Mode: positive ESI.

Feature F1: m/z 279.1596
strong (>30%): 149.024 [C8H5O3+] 150.027
medium (5-30%): 57.070 [C4H9+]
weak (<5%): 58.074 88.099 127.039 129.927 185.044
-> Likely formula C16H22O4 ([M+H]+, ion C16H23O4+). Class: Benzene and substituted derivatives. It comes off at 130 s.
Possible structures for C16H22O4 [M+H]+ (probability): Dibutyl phthalate, CCCCOC(=O)c1ccccc1C(=O)OCCCC: 29%; Diisobutyl phthalate, CC(C)COC(=O)c1ccccc1C(=O)OCC(C)C: 9%; Octyl hydrogen phthalate, CCCCCCCCOC(=O)c1ccccc1C(=O)O: 4%; something else: 58%

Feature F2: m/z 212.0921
strong (>30%): 212.092 [precursor]
medium (5-30%): 123.092 124.040 [C6H6NO2+ (loss of C4H8O2)] 125.024 [C6H5O3+ (loss of C4H9NO)] 152.071 [C8H10NO2+ (loss of C2H4O2)] 166.086 [C9H12NO2+ (loss of CH2O2)] 180.066 [C9H10NO3+ (loss of CH4O)] 194.081
weak (<5%): 58.065 [C3H8N+] 80.050 [C5H6N+] 87.044 [C4H7O2+] 96.045 [C5H6NO+] 102.055 [C4H8NO2+] 108.044 [C6H6NO+] 110.060 [C6H8NO+] 110.084 111.091 122.060 [C7H8NO+ (loss of C3H6O3)] 126.055 [C6H8NO2+ (loss of C4H6O2)] 134.060 [C8H8NO+ (loss of C2H6O3)] 136.040 [C7H6NO2+ (loss of C3H8O2)] 136.076 [C8H10NO+ (loss of C2H4O3)] 138.103 140.034 [C6H6NO3+ (loss of C4H8O)] 140.070 [C7H10NO2+ (loss of C3H4O2)] 148.076 [C9H10NO+ (loss of CH2O2 + H2O)] 150.055 [C8H8NO2+ (loss of C2H6O2)] 152.034 [C7H6NO3+ (loss of C3H8O)] 154.050 [C7H8NO3+ (loss of C3H6O)] 166.050 [C8H8NO3+ (loss of C2H6O)] 166.098 168.066 [C8H10NO3+ (loss of C2H4O)] 168.150 194.045 194.064 194.117
-> The ion is C10H14NO4+. It comes off at 198 s.

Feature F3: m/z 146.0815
strong (>30%): 72.045 [C3H6NO+ (loss of C3H6O2)] 133.016
medium (5-30%): 84.081 [C5H10N+ (loss of CH2O3)] 84.961 85.958 86.068 87.009 87.044 [C4H7O2+ (loss of C2H5NO)] 91.054 105.004 105.020 115.004 119.019 119.085 123.030 130.086 132.966
weak (<5%): 68.058 85.065 [C5H9O+ (loss of CH3NO2)] 85.086 86.993 88.021 88.054 129.066
-> Likely formula C6H11NO3 ([M+H]+, ion C6H12NO3+). It comes off at 254 s.

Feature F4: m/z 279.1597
strong (>30%): 149.024 [C8H5O3+] 150.027
medium (5-30%): 57.070 [C4H9+]
weak (<5%): 58.074 83.010 214.265
-> Likely formula C16H22O4 ([M+H]+, ion C16H23O4+). Class: Benzene and substituted derivatives. It comes off at 286 s.
Possible structures for C16H22O4 [M+H]+ (probability): Dibutyl phthalate, CCCCOC(=O)c1ccccc1C(=O)OCCCC: 29%; Diisobutyl phthalate, CC(C)COC(=O)c1ccccc1C(=O)OCC(C)C: 9%; Octyl hydrogen phthalate, CCCCCCCCOC(=O)c1ccccc1C(=O)O: 4%; something else: 58%

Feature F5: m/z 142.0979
strong (>30%): 72.081 [C4H10N+ (loss of C2H2N2O)] 142.098 [precursor]
medium (5-30%): 58.065 [C3H8N+ (loss of C3H4N2O)] 114.103 [C5H12N3+ (loss of CO)]
weak (<5%): 56.050 68.049 70.065 [C4H8N+ (loss of C2H4N2O)] 84.081 86.060 96.081 97.065 100.024 100.076 [C5H10NO+ (loss of CH2N2)] 124.076 124.087 124.112 128.020
-> The ion is C6H12N3O+. May be an in-source fragment. It comes off at 345 s.

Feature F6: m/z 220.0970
strong (>30%): 58.065 [C3H8N+] 119.049 [C8H7O+] 163.039 [C9H7O3+ (loss of C3H7N)] 178.123 180.114 204.103
medium (5-30%): 67.949 68.050 [C4H6N+] 87.044 [C4H7O2+] 91.054 [C7H7+] 113.954 120.081 [C8H10N+] 135.044 [C8H7O2+ (loss of C4H7NO)] 138.102 140.998 157.944 162.056 [C9H8NO2+ (loss of C3H6O)] 163.076 [C10H11O2+ (loss of C2H3NO)] 176.071 [C10H10NO2+ (loss of C2H4O)] 176.107 [C11H14NO+ (loss of CO2)] 177.127 178.137 198.197 211.175
-> The ion is C12H14NO3+. It comes off at 541 s.

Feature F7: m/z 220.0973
strong (>30%): 58.066 [C3H8N+] 113.954 119.049 [C8H7O+] 163.039 [C9H7O3+ (loss of C3H7N)] 178.123 204.103
medium (5-30%): 59.073 62.061 [C2H8NO+] 81.034 [C5H5O+] 91.054 [C7H7+] 101.060 [C5H9O2+] 109.064 [C7H9O+] 134.071 135.045 [C8H7O2+ (loss of C4H7NO)] 152.071 [C8H10NO2+ (loss of C4H4O)] 157.944 162.091 [C10H12NO+ (loss of C2H2O2)] 163.076 [C10H11O2+ (loss of C2H3NO)] 166.088 176.108 [C11H14NO+ (loss of CO2)] 177.127 194.116
-> The ion is C12H14NO3+. It comes off at 583 s.

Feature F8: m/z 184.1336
strong (>30%): 81.070 [C6H9+] 97.065 [C6H9O+ (loss of C4H9NO)] 103.095 107.086 [C8H11+ (loss of C2H7NO2)] 108.961 111.045 [C6H7O2+ (loss of C4H11N)] 121.101 [C9H13+ (loss of CH5NO2)] 123.044 123.117 [C9H15+ (loss of CH3NO2)] 125.024 125.060 [C7H9O2+ (loss of C3H9N)] 125.096 [C8H13O+ (loss of C2H5NO)] 139.043 139.112 [C9H15O+ (loss of CH3NO)] 149.060 153.055 167.107 [C10H15O2+ (loss of NH3)]
medium (5-30%): 69.070 [C5H9+] 71.049 [C4H7O+] 79.054 [C6H7+] 83.085 [C6H11+] 85.065 [C5H9O+ (loss of C5H9NO)] 88.022 88.953 93.070 [C7H9+ (loss of C3H9NO2)] 95.086 [C7H11+ (loss of C3H7NO2)] 102.091 107.960 109.065 [C7H9O+ (loss of C3H9NO)] 111.081 [C7H11O+ (loss of C3H7NO)] 121.065 [C8H9O+ (loss of C2H9NO)] 137.060 139.075 [C8H11O2+ (loss of C2H7N)] 149.096 [C10H13O+ (loss of H2O + NH3)] 171.029 171.065
-> The ion is C10H18NO2+. It comes off at 665 s.

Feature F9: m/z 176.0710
strong (>30%): 91.054 [C7H7+ (loss of C3H3NO2)] 117.070 [C9H9+ (loss of CHNO2)]
medium (5-30%): 84.045 [C4H6NO+ (loss of C6H4O)] 99.961 131.086 159.081 176.073 [precursor]
weak (<5%): 55.018 58.065 84.081 98.061 115.055 133.102 134.097 158.097
-> The ion is C10H10NO2+. It comes off at 752 s.

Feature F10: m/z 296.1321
strong (>30%): 88.076 [C4H10NO+] 281.109 [C14H19NO3S+•] 296.132 [precursor]
medium (5-30%): 102.092 [C5H12NO+] 128.107 [C7H14NO+] 149.060 [C9H9O2+] 181.068 [C10H13OS+]
weak (<5%): 58.065 70.065 84.081 121.065 123.044 135.081 146.073 166.045 192.060 209.063
-> Likely formula C15H21NO3S ([M+H]+, ion C15H22NO3S+). Class: Benzene and substituted derivatives. It comes off at 777 s.
Possible structures for C15H21NO3S [M+H]+ (probability): CS(=O)c1ccc(C(=O)C(C)(C)N2CCOCC2)cc1 (in silico): 22%; something else: 78%

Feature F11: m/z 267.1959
strong (>30%): 213.164 [C16H21+ (loss of 3 H2O)] 231.175 [C16H23O+ (loss of 2 H2O)] 249.186 [C16H25O2+ (loss of H2O)]
medium (5-30%): 69.070 [C5H9+] 71.049 [C4H7O+] 80.948 81.070 [C6H9+] 83.085 [C6H11+] 93.070 [C7H9+] 95.086 [C7H11+] 105.070 [C8H9+] 107.085 [C8H11+] 109.102 [C8H13+] 110.084 111.092 119.086 [C9H11+] 121.101 [C9H13+] 123.081 [C8H11O+] 124.100 133.102 [C10H13+] 135.117 [C10H15+] 145.102 [C11H13+] 147.117 [C11H15+] 149.097 [C10H13O+] 157.101 159.117 161.097 161.133 [C12H17+] 171.117 [C13H15+ (loss of C3H12O3)] 173.133 [C13H17+ (loss of C3H10O3)] 175.113 189.128 [C13H17O+ (loss of C3H10O2)] 189.164 [C14H21+ (loss of C2H6O3)] 193.106 207.121 267.200
-> The ion is C16H27O3+. It comes off at 847 s.

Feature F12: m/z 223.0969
strong (>30%): 67.054 [C5H7+] 69.070 [C5H9+] 81.034 [C5H5O+] 81.070 [C6H9+] 83.086 [C6H11+] 91.055 [C7H7+] 93.070 [C7H9+] 95.049 [C6H7O+] 95.086 [C7H11+] 100.112 105.034 [C7H5O+] 105.070 [C8H9+] 107.049 [C7H7O+] 107.086 [C8H11+] 109.065 [C7H9O+] 119.086 [C9H11+] 123.044 [C7H7O2+] 133.102 [C10H13+ (loss of C2H2O4)] 137.060 [C8H9O2+ (loss of C4H6O2)] 147.117 163.076 [C10H11O2+ (loss of C2H4O2)] 165.128 193.086 [C11H13O3+ (loss of CH2O)] 193.123 207.081
medium (5-30%): 79.054 [C6H7+] 80.948 109.101 [C8H13+] 121.065 [C8H9O+] 121.102 [C9H13+] 123.081 [C8H11O+] 143.118 147.081 [C10H11O+ (loss of C2H4O3)] 151.112 [C10H15O+ (loss of C2O3)] 165.092 [C10H13O2+ (loss of C2H2O2)] 180.175
-> The ion is C12H15O4+. It comes off at 867 s.

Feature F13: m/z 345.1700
strong (>30%): 98.984 105.070 [C8H9+] 107.049 [C7H7O+] 108.053 121.065 [C8H9O+] 122.068 133.065 [C9H9O+] 134.068 135.117 [C10H15+] 145.065 [C10H9O+] 146.068 147.081 [C10H11O+]
medium (5-30%): 59.049 [C3H7O+] 71.049 [C4H7O+] 89.060 91.054 [C7H7+] 93.070 [C7H9+] 95.086 [C7H11+] 106.074 107.086 [C8H11+] 109.101 [C8H13+] 119.049 [C8H7O+] 119.086 [C9H11+] 120.053 121.102 [C9H13+] 132.053 135.081 [C9H11O+] 136.084 148.084 149.060 [C9H9O2+] 152.079 159.080 [C11H11O+] 160.084 163.076 [C10H11O2+] 164.079 212.080
-> Likely formula C20H24O5 ([M+H]+, ion C20H25O5+). It comes off at 916 s.

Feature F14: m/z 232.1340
strong (>30%): 203.095 [C12H13NO2+•] 232.134 [precursor]
medium (5-30%): 81.070 [C6H9+] 109.102 [C8H13+] 129.055 174.127 [C12H16N+ (loss of C2H2O2)] 186.062 188.071 [C11H10NO2+ (loss of C3H8)] 200.109 [C13H14NO+ (loss of CH4O)] 204.102 [C12H14NO2+ (loss of C2H4)]
weak (<5%): 58.066 [C3H8N+] 69.070 [C5H9+] 134.105
-> Likely formula C14H17NO2 ([M+H]+, ion C14H18NO2+). It comes off at 937 s.
Possible structures (probability): 7-Diethylamino-4-methylcoumarin, CCN(CC)c1ccc2c(C)cc(=O)oc2c1 as [M+H]+: 29%; CCCN1CCOC2c3cc(O)ccc3OCC21 as [M+H-H2O]+: 5%; something else: 66%

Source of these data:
Mass spectrometer: Q Exactive
Preparation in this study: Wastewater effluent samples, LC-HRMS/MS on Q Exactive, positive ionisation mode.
Method: positive mode LC-MS/MS Q Exactive
Material: wastewater effluent
Dataset: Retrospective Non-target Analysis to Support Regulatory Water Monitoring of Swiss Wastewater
